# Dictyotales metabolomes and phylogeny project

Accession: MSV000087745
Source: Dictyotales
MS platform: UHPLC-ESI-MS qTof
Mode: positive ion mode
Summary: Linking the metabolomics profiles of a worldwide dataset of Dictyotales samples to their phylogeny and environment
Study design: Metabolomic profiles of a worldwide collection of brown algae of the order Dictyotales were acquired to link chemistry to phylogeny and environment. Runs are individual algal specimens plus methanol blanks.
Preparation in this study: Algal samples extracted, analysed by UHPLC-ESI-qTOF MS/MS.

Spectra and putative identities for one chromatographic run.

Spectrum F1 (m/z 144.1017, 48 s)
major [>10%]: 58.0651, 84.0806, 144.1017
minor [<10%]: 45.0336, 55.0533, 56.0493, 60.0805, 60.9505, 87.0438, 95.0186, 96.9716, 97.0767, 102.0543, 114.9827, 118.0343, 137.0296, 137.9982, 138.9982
Composition C7H14NO2+; not identified further.
Peak formulas, by exact mass: 144.1017 precursor | 102.0543 C4H8NO2+ (loss of C3H6) | 87.0438 C4H7O2+ (loss of C3H7N) | 84.0806 C5H10N+ (loss of C2H4O2) | 60.0805 C3H10N+ (loss of C4H4O2) | 58.0651 C3H8N+ (loss of C4H6O2) | 56.0493 C3H6N+ (loss of C4H8O2) | 55.0533 C4H7+ (loss of C3H7NO2) | 45.0336 C2H5O+ (loss of C5H9NO)

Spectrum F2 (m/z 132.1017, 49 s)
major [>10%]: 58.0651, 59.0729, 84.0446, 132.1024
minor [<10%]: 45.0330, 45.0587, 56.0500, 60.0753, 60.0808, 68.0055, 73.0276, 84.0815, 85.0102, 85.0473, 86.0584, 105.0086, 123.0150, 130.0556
Composition C6H14NO2+; not identified further. Class: Carboxylic acids and derivatives.
Peak formulas, by exact mass: 132.1024 precursor | 84.0815 C5H10N+ (loss of CH4O2) | 84.0446 C4H6NO+ (loss of C2H8O) | 58.0651 C3H8N+ (loss of C3H6O2)
Chance of each structure: 7% (2-methoxy-2-oxoethyl)-trimethylazanium, COC(=O)C[N+](C)(C)C as [M]+ | 5% Alanine betaine, CC(C(=O)[O-])[N+](C)(C)C as [M]+ | 88% not listed

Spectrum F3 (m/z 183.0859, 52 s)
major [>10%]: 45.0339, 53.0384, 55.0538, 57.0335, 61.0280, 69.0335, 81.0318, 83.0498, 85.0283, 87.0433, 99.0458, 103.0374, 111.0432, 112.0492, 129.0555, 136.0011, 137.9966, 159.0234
C6H15O6+; most likely C6H14O6 as [M+H]+. No structure assigned.
Peak formulas, by exact mass: 129.0555 C6H9O3+ (loss of 3 H2O) | 111.0432 C6H7O2+ (loss of H8O4) | 87.0433 C4H7O2+ (loss of C2H8O4) | 85.0283 C4H5O2+ (loss of C2H10O4) | 83.0498 C5H7O+ | 69.0335 C4H5O+ | 61.0280 C2H5O2+ | 57.0335 C3H5O+ | 55.0538 C4H7+ | 53.0384 C4H5+ | 45.0339 C2H5O+
Chance of each structure for C6H14O6 [M+H]+: 23% Mannitol, OCC(O)C(O)C(O)C(O)CO | 4% 3-[(1S)-1,2-dihydroxyethoxy]butane-1,2,4-triol, OCC(O)OC(CO)C(O)CO | 73% not listed

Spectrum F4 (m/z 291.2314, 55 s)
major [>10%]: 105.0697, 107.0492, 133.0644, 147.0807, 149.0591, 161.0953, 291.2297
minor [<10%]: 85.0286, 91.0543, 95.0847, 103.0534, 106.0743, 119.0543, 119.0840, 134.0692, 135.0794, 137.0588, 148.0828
C19H31O2+; most likely C19H30O2 as [M+H]+. No structure assigned.
Peak formulas, by exact mass: 291.2297 precursor | 161.0953 C11H13O+ | 149.0591 C9H9O2+ | 147.0807 C10H11O+ | 137.0588 C8H9O2+ | 133.0644 C9H9O+ | 107.0492 C7H7O+ | 105.0697 C8H9+ | 103.0534 C8H7+ | 95.0847 C7H11+ | 91.0543 C7H7+ | 85.0286 C4H5O2+
Chance of each structure for C19H30O2 [M+H]+: 13% 1-(2-hydroxy-6-undecylphenyl)ethanone, CCCCCCCCCCCc1cccc(O)c1C(C)=O | 87% not listed

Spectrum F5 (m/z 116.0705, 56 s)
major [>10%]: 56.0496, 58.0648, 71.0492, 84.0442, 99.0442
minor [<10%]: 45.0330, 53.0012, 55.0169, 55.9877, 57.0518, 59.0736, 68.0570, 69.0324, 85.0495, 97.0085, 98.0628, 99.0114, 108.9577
C5H10NO2+; most likely C5H9NO2 as [M+H]+. No structure assigned.
Peak formulas, by exact mass: 99.0442 C5H7O2+ (loss of NH3) | 84.0442 C4H6NO+ (loss of CH4O) | 71.0492 C4H7O+ (loss of CH3NO) | 58.0648 C3H8N+ (loss of C2H2O2) | 56.0496 C3H6N+ (loss of C2H4O2) | 55.0169 C3H3O+ (loss of C2H7NO) | 45.0330 C2H5O+ (loss of C3H5NO)
Chance of each structure for C5H9NO2 [M+H]+: 5% 2-methoxy-3,4-dihydro-2H-pyrrol-5-ol, COC1CCC(O)=N1 | 5% methyl (E)-4-aminobut-2-enoate, COC(=O)C=CCN | 90% not listed

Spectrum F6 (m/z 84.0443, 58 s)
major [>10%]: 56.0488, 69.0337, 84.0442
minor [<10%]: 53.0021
C4H6NO+; most likely C4H5NO as [M+H]+. No structure assigned.
Peak formulas, by exact mass: 84.0442 precursor | 56.0488 C3H6N+ (loss of CO) | 53.0021 C3HO+ (loss of CH5N)

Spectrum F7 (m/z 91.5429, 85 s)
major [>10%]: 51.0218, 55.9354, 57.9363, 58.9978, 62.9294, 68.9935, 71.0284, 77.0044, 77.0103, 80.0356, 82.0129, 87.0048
No annotation.

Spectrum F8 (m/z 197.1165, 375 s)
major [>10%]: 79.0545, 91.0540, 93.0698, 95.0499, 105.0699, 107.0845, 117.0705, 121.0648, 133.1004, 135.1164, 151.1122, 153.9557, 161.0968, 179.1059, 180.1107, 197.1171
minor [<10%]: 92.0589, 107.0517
Tentative: Loliolide (C11H16O3, [M+H]+), CC1(C)CC(O)CC2(C)OC(=O)C=C12, or a close isomer. Belongs to Organoheterocyclic compounds > Benzofurans.
Peak formulas, by exact mass: 197.1171 precursor | 179.1059 C11H15O2+ (loss of H2O) | 161.0968 C11H13O+ (loss of 2 H2O) | 151.1122 C10H15O+ (loss of CH2O2) | 135.1164 C10H15+ (loss of CH2O3) | 133.1004 C10H13+ (loss of CH2O2 + H2O) | 121.0648 C8H9O+ (loss of C3H8O2) | 117.0705 C9H9+ (loss of C2H8O3) | 107.0845 C8H11+ (loss of C3H6O3) | 105.0699 C8H9+ (loss of C3H8O3) | 95.0499 C6H7O+ | 93.0698 C7H9+ | 91.0540 C7H7+ | 79.0545 C6H7+

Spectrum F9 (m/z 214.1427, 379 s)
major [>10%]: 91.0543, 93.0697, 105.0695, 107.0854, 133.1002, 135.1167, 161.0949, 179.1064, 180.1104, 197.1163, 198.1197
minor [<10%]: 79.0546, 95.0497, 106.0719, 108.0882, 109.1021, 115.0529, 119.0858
C11H20NO3+; most likely C11H16O3 as [M+NH4]+. No structure assigned.
Peak formulas, by exact mass: 197.1163 C11H17O3+ (loss of NH3) | 179.1064 C11H15O2+ (loss of H2O + NH3) | 135.1167 C10H15+ (loss of CH5NO3) | 133.1002 C10H13+ (loss of CH7NO3) | 119.0858 C9H11+ (loss of C2H9NO3) | 109.1021 C8H13+ | 107.0854 C8H11+ | 105.0695 C8H9+ | 95.0497 C6H7O+ | 93.0697 C7H9+ | 91.0543 C7H7+ | 79.0546 C6H7+
Chance of each structure for C11H16O3 [M+NH4]+: 48% Loliolide, CC1(C)CC(O)CC2(C)OC(=O)C=C12 | 12% 8-hydroxy-5,5-dimethyl-4-oxatricyclo[5.2.1.02,6]decan-3-one, CC1(C)OC(=O)C2C3CC(O)C(C3)C21 | 40% not listed

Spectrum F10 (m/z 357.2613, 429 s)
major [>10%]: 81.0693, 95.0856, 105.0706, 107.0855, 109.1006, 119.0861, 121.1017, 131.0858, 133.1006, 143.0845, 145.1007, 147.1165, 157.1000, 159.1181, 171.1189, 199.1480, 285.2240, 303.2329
C20H37O5+; most likely C20H36O5 as [M+H]+. No structure assigned.
Peak formulas, by exact mass: 303.2329 C20H31O2+ (loss of 3 H2O) | 147.1165 C11H15+ | 145.1007 C11H13+ | 133.1006 C10H13+ | 131.0858 C10H11+ | 121.1017 C9H13+ | 119.0861 C9H11+ | 109.1006 C8H13+ | 107.0855 C8H11+ | 105.0706 C8H9+ | 95.0856 C7H11+ | 81.0693 C6H9+

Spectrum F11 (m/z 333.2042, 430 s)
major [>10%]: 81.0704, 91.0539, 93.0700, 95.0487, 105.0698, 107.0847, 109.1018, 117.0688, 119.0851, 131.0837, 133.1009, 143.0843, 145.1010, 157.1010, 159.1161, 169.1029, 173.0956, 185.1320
C20H29O4+; most likely C20H28O4 as [M+H]+. No structure assigned.
Peak formulas, by exact mass: 185.1320 C14H17+ | 173.0956 C12H13O+ | 159.1161 C12H15+ | 157.1010 C12H13+ | 145.1010 C11H13+ | 133.1009 C10H13+ | 119.0851 C9H11+ | 109.1018 C8H13+ | 107.0847 C8H11+ | 105.0698 C8H9+ | 95.0487 C6H7O+ | 93.0700 C7H9+ | 91.0539 C7H7+ | 81.0704 C6H9+

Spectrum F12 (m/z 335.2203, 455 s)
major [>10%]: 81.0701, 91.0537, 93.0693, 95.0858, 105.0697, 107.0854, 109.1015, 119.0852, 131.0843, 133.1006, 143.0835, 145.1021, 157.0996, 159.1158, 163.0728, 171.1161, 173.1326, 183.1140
C20H31O4+; most likely C20H30O4 as [M+H]+. No structure assigned.
Peak formulas, by exact mass: 173.1326 C13H17+ | 171.1161 C13H15+ | 145.1021 C11H13+ | 133.1006 C10H13+ | 119.0852 C9H11+ | 109.1015 C8H13+ | 107.0854 C8H11+ | 105.0697 C8H9+ | 95.0858 C7H11+ | 93.0693 C7H9+ | 91.0537 C7H7+ | 81.0701 C6H9+

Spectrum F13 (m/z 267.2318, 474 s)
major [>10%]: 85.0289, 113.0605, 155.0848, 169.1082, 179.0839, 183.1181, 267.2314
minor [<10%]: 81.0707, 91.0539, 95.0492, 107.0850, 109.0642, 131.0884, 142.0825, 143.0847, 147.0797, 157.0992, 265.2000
Composition C17H31O2+; not identified further. Class: Prenol lipids.
Peak formulas, by exact mass: 267.2314 precursor | 113.0605 C6H9O2+ | 109.0642 C7H9O+ | 107.0850 C8H11+ | 95.0492 C6H7O+ | 91.0539 C7H7+ | 85.0289 C4H5O2+ | 81.0707 C6H9+
Chance of each structure for C17H30O2 [M+H]+: 47% Hydroprene, CCOC(=O)C=C(C)C=CCC(C)CCCC(C)C | 3% tridecyl but-3-ynoate, C#CCC(=O)OCCCCCCCCCCCCC | 50% not listed

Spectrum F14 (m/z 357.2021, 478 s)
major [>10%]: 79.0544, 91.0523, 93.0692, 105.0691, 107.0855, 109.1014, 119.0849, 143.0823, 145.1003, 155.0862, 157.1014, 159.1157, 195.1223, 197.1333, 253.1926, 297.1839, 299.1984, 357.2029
C20H30NaO4+; most likely C20H30O4 as [M+Na]+. No structure assigned.
Peak formulas, by exact mass: 299.1984 C18H28NaO2+ (loss of C2H2O2) | 197.1333 C15H17+ | 157.1014 C12H13+ | 155.0862 C12H11+ | 145.1003 C11H13+ | 119.0849 C9H11+ | 109.1014 C8H13+ | 107.0855 C8H11+ | 105.0691 C8H9+ | 93.0692 C7H9+ | 79.0544 C6H7+

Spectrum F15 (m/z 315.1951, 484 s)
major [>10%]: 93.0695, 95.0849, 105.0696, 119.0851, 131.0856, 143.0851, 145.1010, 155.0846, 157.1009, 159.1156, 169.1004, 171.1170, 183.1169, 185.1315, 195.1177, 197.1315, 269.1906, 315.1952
Composition C20H27O3+; not identified further.
Peak formulas, by exact mass: 315.1952 precursor | 269.1906 C19H25O+ (loss of CH2O2) | 197.1315 C15H17+ | 195.1177 C15H15+ | 185.1315 C14H17+ | 183.1169 C14H15+ | 171.1170 C13H15+ | 169.1004 C13H13+ | 157.1009 C12H13+ | 155.0846 C12H11+ | 145.1010 C11H13+ | 143.0851 C11H11+ | 131.0856 C10H11+ | 119.0851 C9H11+ | 105.0696 C8H9+ | 95.0849 C7H11+ | 93.0695 C7H9+

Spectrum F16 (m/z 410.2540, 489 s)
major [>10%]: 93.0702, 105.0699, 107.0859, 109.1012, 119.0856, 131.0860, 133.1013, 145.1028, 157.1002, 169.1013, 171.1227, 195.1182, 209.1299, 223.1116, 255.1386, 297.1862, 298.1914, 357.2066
C22H36NO6+; most likely C22H32O6 as [M+NH4]+. No structure assigned.
Peak formulas, by exact mass: 357.2066 C22H29O4+ (loss of 2 H2O + NH3) | 297.1862 C20H25O2+ | 223.1116 C16H15O+ | 169.1013 C13H13+ | 157.1002 C12H13+ | 133.1013 C10H13+ | 131.0860 C10H11+ | 119.0856 C9H11+ | 109.1012 C8H13+ | 107.0859 C8H11+ | 105.0699 C8H9+ | 93.0702 C7H9+

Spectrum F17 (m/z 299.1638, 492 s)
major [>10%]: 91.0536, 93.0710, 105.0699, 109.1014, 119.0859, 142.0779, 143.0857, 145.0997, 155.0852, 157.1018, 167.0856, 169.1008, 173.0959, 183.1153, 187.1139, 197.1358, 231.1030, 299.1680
Composition C19H23O3+; not identified further.
Peak formulas, by exact mass: 173.0959 C12H13O+ | 169.1008 C13H13+ | 167.0856 C13H11+ | 157.1018 C12H13+ | 155.0852 C12H11+ | 143.0857 C11H11+ | 142.0779 C11H10+• | 119.0859 C9H11+ | 109.1014 C8H13+ | 105.0699 C8H9+ | 91.0536 C7H7+

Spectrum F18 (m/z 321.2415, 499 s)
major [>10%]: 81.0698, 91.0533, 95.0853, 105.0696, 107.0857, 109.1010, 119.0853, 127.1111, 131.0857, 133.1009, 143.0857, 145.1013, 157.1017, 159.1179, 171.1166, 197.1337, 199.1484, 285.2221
Composition C20H33O3+; not identified further.
Peak formulas, by exact mass: 285.2221 C20H29O+ (loss of 2 H2O) | 171.1166 C13H15+ | 157.1017 C12H13+ | 145.1013 C11H13+ | 143.0857 C11H11+ | 133.1009 C10H13+ | 131.0857 C10H11+ | 127.1111 C8H15O+ | 119.0853 C9H11+ | 109.1010 C8H13+ | 107.0857 C8H11+ | 105.0696 C8H9+ | 95.0853 C7H11+ | 91.0533 C7H7+ | 81.0698 C6H9+

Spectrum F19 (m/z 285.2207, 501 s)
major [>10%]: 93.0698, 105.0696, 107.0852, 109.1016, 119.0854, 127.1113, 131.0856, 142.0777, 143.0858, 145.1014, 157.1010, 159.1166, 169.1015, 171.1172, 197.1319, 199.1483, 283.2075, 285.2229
Composition C20H29O+; not identified further. Co-elutes with F18, which gives this ion as a fragment: possibly formed in the source.
Peak formulas, by exact mass: 285.2229 precursor | 199.1483 C15H19+ (loss of C5H10O) | 197.1319 C15H17+ (loss of C5H12O) | 171.1172 C13H15+ | 169.1015 C13H13+ | 159.1166 C12H15+ | 157.1010 C12H13+ | 145.1014 C11H13+ | 143.0858 C11H11+ | 142.0777 C11H10+• | 131.0856 C10H11+ | 127.1113 C8H15O+ | 119.0854 C9H11+ | 109.1016 C8H13+ | 107.0852 C8H11+ | 105.0696 C8H9+ | 93.0698 C7H9+

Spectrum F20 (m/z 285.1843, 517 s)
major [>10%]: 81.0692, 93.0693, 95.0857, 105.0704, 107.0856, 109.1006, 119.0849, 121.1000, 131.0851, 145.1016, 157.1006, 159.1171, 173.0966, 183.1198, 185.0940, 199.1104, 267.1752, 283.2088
Composition C19H25O2+; not identified further.
Peak formulas, by exact mass: 267.1752 C19H23O+ (loss of H2O) | 173.0966 C12H13O+ | 159.1171 C12H15+ | 157.1006 C12H13+ | 145.1016 C11H13+ | 131.0851 C10H11+ | 119.0849 C9H11+ | 109.1006 C8H13+ | 107.0856 C8H11+ | 105.0704 C8H9+ | 95.0857 C7H11+ | 93.0693 C7H9+ | 81.0692 C6H9+

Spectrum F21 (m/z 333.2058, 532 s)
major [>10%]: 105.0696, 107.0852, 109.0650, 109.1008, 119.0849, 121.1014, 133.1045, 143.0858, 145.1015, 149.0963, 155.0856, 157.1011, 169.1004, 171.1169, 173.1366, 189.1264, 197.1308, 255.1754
Composition C20H29O4+; not identified further.
Peak formulas, by exact mass: 255.1754 C18H23O+ (loss of C2H6O3) | 189.1264 C13H17O+ | 171.1169 C13H15+ | 169.1004 C13H13+ | 157.1011 C12H13+ | 155.0856 C12H11+ | 149.0963 C10H13O+ | 145.1015 C11H13+ | 143.0858 C11H11+ | 121.1014 C9H13+ | 119.0849 C9H11+ | 109.1008 C8H13+ | 109.0650 C7H9O+ | 107.0852 C8H11+ | 105.0696 C8H9+

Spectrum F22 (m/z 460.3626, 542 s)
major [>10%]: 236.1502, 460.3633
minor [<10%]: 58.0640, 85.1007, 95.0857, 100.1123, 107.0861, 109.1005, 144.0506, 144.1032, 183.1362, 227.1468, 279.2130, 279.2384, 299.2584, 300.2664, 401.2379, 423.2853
Lipid: LDGTS 15:0 (C25H49NO6, [M+H]+). The spectrum gives chain length, not branching or attachment site.
Peak formulas, by exact mass: 460.3633 precursor | 299.2584 C18H35O3+ | 236.1502 C10H22NO5+ | 109.1005 C8H13+ | 107.0861 C8H11+ | 100.1123 C6H14N+ | 95.0857 C7H11+ | 85.1007 C6H13+

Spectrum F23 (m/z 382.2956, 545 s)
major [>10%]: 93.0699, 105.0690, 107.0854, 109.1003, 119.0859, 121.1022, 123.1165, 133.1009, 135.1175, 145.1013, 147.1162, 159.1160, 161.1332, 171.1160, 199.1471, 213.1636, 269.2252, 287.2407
C22H40NO4+; most likely C22H36O4 as [M+NH4]+. No structure assigned. Class: Prenol lipids.
Peak formulas, by exact mass: 269.2252 C20H29+ | 199.1471 C15H19+ | 171.1160 C13H15+ | 161.1332 C12H17+ | 159.1160 C12H15+ | 147.1162 C11H15+ | 145.1013 C11H13+ | 135.1175 C10H15+ | 133.1009 C10H13+ | 123.1165 C9H15+ | 119.0859 C9H11+ | 109.1003 C8H13+ | 107.0854 C8H11+ | 105.0690 C8H9+ | 93.0699 C7H9+

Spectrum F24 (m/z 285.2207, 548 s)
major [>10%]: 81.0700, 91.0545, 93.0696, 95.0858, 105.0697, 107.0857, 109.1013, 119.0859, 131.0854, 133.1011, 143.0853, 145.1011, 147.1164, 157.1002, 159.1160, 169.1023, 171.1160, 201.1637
Composition C20H29O+; not identified further.
Peak formulas, by exact mass: 201.1637 C15H21+ (loss of C5H8O) | 171.1160 C13H15+ | 159.1160 C12H15+ | 157.1002 C12H13+ | 147.1164 C11H15+ | 145.1011 C11H13+ | 143.0853 C11H11+ | 133.1011 C10H13+ | 131.0854 C10H11+ | 119.0859 C9H11+ | 109.1013 C8H13+ | 107.0857 C8H11+ | 105.0697 C8H9+ | 95.0858 C7H11+ | 93.0696 C7H9+ | 91.0545 C7H7+ | 81.0700 C6H9+

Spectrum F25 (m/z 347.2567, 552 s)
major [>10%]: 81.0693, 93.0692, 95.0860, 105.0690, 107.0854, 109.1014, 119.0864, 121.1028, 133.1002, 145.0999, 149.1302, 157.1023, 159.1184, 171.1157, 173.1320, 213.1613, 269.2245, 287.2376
Composition C22H35O3+; not identified further. Class: Prenol lipids.
Peak formulas, by exact mass: 287.2376 C20H31O+ (loss of C2H4O2) | 173.1320 C13H17+ | 133.1002 C10H13+ | 119.0864 C9H11+ | 109.1014 C8H13+ | 107.0854 C8H11+ | 105.0690 C8H9+ | 95.0860 C7H11+ | 93.0692 C7H9+ | 81.0693 C6H9+

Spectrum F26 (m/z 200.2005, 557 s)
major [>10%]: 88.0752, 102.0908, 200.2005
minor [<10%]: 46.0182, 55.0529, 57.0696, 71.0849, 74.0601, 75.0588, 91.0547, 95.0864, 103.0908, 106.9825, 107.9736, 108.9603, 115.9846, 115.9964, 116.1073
C12H26NO+; most likely C12H25NO as [M+H]+. No structure assigned.
Peak formulas, by exact mass: 200.2005 precursor | 116.1073 C6H14NO+ (loss of C6H12) | 102.0908 C5H12NO+ (loss of C7H14) | 95.0864 C7H11+ | 88.0752 C4H10NO+ | 74.0601 C3H8NO+ | 71.0849 C5H11+ | 57.0696 C4H9+
Chance of each structure for C12H25NO [M+H]+: 46% Dodecanamide, CCCCCCCCCCCC(N)=O | 54% not listed

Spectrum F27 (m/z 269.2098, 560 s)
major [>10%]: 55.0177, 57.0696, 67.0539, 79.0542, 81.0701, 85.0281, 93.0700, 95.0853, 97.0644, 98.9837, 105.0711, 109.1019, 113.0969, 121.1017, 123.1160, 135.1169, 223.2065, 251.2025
C16H29O3+; most likely C16H28O3 as [M+H]+. No structure assigned.
Peak formulas, by exact mass: 223.2065 C15H27O+ (loss of CH2O2) | 135.1169 C10H15+ | 123.1160 C9H15+ | 121.1017 C9H13+ | 113.0969 C7H13O+ | 109.1019 C8H13+ | 97.0644 C6H9O+ | 95.0853 C7H11+ | 93.0700 C7H9+ | 85.0281 C4H5O2+ | 81.0701 C6H9+ | 79.0542 C6H7+ | 67.0539 C5H7+ | 57.0696 C4H9+ | 55.0177 C3H3O+

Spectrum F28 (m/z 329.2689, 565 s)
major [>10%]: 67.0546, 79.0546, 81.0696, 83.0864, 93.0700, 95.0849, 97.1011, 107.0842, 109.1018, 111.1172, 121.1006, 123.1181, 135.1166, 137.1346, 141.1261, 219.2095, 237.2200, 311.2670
Composition C19H37O4+; not identified further.
Peak formulas, by exact mass: 237.2200 C16H29O+ (loss of C3H8O3) | 219.2095 C16H27+ | 135.1166 C10H15+ | 121.1006 C9H13+ | 111.1172 C8H15+ | 109.1018 C8H13+ | 97.1011 C7H13+ | 95.0849 C7H11+ | 93.0700 C7H9+ | 83.0864 C6H11+ | 81.0696 C6H9+ | 79.0546 C6H7+ | 67.0546 C5H7+

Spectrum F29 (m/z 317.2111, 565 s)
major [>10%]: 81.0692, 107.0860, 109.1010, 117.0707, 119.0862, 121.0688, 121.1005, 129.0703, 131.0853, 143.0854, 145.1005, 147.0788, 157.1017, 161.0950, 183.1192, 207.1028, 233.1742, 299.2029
Composition C20H29O3+; not identified further.
Peak formulas, by exact mass: 157.1017 C12H13+ | 145.1005 C11H13+ | 143.0854 C11H11+ | 131.0853 C10H11+ | 129.0703 C10H9+ | 121.1005 C9H13+ | 119.0862 C9H11+ | 117.0707 C9H9+ | 109.1010 C8H13+ | 107.0860 C8H11+ | 81.0692 C6H9+
